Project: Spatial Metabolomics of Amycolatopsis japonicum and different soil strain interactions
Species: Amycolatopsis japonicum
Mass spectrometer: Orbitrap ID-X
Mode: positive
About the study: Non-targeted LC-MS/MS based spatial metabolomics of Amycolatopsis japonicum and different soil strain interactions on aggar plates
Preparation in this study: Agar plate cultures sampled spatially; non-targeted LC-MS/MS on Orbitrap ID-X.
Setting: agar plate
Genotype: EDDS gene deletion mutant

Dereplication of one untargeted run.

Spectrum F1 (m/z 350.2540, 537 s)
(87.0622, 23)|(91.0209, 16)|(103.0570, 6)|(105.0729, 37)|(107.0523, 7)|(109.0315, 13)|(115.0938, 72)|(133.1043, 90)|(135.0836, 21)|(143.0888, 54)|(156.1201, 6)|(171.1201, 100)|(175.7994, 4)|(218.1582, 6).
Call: No confident match or formula.

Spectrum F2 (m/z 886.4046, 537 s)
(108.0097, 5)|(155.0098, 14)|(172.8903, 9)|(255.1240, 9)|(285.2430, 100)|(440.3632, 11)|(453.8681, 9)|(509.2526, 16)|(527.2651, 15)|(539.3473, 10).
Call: No annotation.

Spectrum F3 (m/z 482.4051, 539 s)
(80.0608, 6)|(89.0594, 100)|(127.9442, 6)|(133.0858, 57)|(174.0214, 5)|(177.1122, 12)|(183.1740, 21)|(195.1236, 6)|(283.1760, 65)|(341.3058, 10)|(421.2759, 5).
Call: Ion C25H56NO7+, likely [M+NH4]+ of C25H52O7; structure open. Estimated probability 0.91.
Fragment ions: 183.1740: C12H23O+
Candidates for C25H52O7 [M+NH4]+, with the chance of each: CCCCCCCCCCCCCOCCOCCOCCOCCOCCOCCO, p=0.28; CCCCCCCCCCCC(C)OCCOCCOCCOCCOCCOCCO (in silico), p=0.06; other, p=0.66

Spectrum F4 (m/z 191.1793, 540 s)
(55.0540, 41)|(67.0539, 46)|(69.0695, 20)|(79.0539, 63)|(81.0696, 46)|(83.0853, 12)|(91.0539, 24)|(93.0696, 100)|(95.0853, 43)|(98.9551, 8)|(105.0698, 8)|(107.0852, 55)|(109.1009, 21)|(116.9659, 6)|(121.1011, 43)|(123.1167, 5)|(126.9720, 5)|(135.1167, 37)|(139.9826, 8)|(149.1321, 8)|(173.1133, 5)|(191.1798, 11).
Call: The ion is C14H23+. Estimated probability 1.00.
Fragment ions: 55.0540: C4H7+ loss of C10H16; 67.0539: C5H7+ loss of C9H16; 69.0695: C5H9+ loss of C9H14; 79.0539: C6H7+ loss of C8H16; 81.0696: C6H9+ loss of C8H14; 83.0853: C6H11+ loss of C8H12; 91.0539: C7H7+ loss of C7H16; 93.0696: C7H9+ loss of C7H14; 95.0853: C7H11+ loss of C7H12; 105.0698: C8H9+ loss of C6H14; 107.0852: C8H11+ loss of C6H12; 109.1009: C8H13+ loss of C6H10; 121.1011: C9H13+ loss of C5H10; 123.1167: C9H15+ loss of C5H8; 135.1167: C10H15+ loss of C4H8; 149.1321: C11H17+ loss of C3H6; 191.1798: C14H23+ precursor

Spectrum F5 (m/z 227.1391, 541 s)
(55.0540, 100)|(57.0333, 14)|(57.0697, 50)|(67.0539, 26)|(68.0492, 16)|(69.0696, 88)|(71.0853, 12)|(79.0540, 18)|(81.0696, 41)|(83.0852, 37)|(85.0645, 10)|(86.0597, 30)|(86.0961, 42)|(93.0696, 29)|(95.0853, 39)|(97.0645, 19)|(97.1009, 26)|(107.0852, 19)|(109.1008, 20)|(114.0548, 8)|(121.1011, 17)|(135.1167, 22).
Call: Ion C11H19N2O3+, likely [M+H]+ of C11H18N2O3; structure open. Class: Carboxylic acids and derivatives. Estimated probability 0.93.
Fragment ions: 55.0540: C4H7+ loss of C7H12N2O3; 57.0333: C3H5O+ loss of C8H14N2O2; 57.0697: C4H9+ loss of C7H10N2O3; 67.0539: C5H7+ loss of C6H12N2O3; 68.0492: C4H6N+ loss of C7H13NO3; 69.0696: C5H9+ loss of C6H10N2O3; 71.0853: C5H11+ loss of C6H8N2O3; 79.0540: C6H7+ loss of C5H12N2O3; 81.0696: C6H9+ loss of C5H10N2O3; 83.0852: C6H11+ loss of C5H8N2O3; 85.0645: C5H9O+ loss of C6H10N2O2; 86.0597: C4H8NO+ loss of C7H11NO2; 86.0961: C5H12N+ loss of C6H7NO3; 93.0696: C7H9+ loss of C4H10N2O3; 95.0853: C7H11+ loss of C4H8N2O3; 97.0645: C6H9O+ loss of C5H10N2O2; 97.1009: C7H13+ loss of C4H6N2O3; 107.0852: C8H11+ loss of C3H8N2O3; 109.1008: C8H13+ loss of C3H6N2O3; 114.0548: C5H8NO2+ loss of C6H11NO; 121.1011: C9H13+ loss of C2H6N2O3; 135.1167: C10H15+ loss of CH4N2O3
Candidates for C11H18N2O3 [M+H]+, with the chance of each: cyclo(L-Leu-L-4-Hyp), CC(C)CC1NC(=O)C2CC(O)CN2C1=O, p=0.06; CC(C)CC1NC(=O)C2C(O)CCN2C1=O, p=0.06; CCC(C)C1NC(=O)C2CC(O)CN2C1=O, p=0.05; CCC(C)C1NC(=O)C2C(O)CCN2C1=O, p=0.05; other, p=0.78

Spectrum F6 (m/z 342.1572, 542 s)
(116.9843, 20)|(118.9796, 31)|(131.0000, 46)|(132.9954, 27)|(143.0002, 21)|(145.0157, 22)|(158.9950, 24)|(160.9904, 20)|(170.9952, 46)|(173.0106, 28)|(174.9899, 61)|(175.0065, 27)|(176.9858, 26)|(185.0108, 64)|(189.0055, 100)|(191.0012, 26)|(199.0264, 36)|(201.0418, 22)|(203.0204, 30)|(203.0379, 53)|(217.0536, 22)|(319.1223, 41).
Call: No annotation.

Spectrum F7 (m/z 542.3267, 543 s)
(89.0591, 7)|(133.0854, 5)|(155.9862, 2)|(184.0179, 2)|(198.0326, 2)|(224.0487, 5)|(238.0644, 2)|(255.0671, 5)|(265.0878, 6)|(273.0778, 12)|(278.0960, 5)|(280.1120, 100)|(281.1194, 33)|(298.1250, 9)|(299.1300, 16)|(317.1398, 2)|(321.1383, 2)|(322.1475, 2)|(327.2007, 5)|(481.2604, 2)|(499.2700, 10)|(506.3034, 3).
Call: Unassigned.

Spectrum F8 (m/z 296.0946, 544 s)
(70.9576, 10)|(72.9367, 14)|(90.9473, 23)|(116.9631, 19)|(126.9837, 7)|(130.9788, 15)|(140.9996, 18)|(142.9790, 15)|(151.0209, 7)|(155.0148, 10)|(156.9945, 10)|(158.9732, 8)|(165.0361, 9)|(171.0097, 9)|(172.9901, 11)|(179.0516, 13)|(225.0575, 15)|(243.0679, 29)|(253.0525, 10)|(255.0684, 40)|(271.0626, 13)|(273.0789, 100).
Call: Unassigned.

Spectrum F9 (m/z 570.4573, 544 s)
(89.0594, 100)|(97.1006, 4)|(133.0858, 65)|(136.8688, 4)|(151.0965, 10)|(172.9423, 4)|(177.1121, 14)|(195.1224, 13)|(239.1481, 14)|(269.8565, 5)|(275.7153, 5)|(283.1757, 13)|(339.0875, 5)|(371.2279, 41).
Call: Ion C29H64NO9+, likely [M+NH4]+ of C29H60O9; structure open. Estimated probability 0.93.
Fragment ions: 89.0594: C4H9O2+; 97.1006: C7H13+; 133.0858: C6H13O3+; 151.0965: C6H15O4+; 177.1121: C8H17O4+; 195.1224: C8H19O5+; 239.1481: C10H23O6+; 283.1757: C12H27O7+; 371.2279: C16H35O9+ loss of C13H29N
Candidates for C29H60O9 [M+NH4]+, with the chance of each: CCCCCCCCCCCC(C)OCCOCCOCCOCCOCCOCCOCCOCCO, p=0.26; CCCCCCCCCCCCCOCCOCCOCCOCCOCCOCCOCCOCCO, p=0.14; CCCCCCCCCCC(CC)OCCOCCOCCOCCOCCOCCOCCOCCO (in silico), p=0.04; CCCCCCC(CCCCCC)OCCOCCOCCOCCOCCOCCOCCOCCO (in silico), p=0.03; other, p=0.53

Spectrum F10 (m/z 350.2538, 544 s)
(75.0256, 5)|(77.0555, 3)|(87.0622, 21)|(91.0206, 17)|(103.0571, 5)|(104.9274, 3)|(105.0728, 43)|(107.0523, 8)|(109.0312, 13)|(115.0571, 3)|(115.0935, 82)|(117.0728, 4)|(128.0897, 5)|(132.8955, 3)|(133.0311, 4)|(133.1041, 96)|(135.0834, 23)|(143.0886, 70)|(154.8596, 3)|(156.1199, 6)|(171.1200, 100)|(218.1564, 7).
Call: No confident match or formula.

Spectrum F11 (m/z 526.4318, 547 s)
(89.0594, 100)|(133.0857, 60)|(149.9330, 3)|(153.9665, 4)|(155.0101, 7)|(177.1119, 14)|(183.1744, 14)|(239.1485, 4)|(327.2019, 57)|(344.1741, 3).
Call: Ion C27H60NO8+, likely [M+NH4]+ of C27H56O8; structure open. Estimated probability 0.97.
Fragment ions: 183.1744: C12H23O+; 239.1485: C10H23O6+; 327.2019: C14H31O8+ loss of C13H29N
Candidates for C27H56O8 [M+NH4]+, with the chance of each: CCCCCCCCCCCCCOCCOCCOCCOCCOCCOCCOCCO, p=0.19; CCCCCCCCCCCC(C)OCCOCCOCCOCCOCCOCCOCCO (in silico), p=0.10; other, p=0.71

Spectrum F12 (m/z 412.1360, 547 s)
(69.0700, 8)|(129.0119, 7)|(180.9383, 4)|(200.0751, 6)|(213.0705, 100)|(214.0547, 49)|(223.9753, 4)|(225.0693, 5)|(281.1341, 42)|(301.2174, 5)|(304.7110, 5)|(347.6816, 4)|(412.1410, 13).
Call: Not annotated.
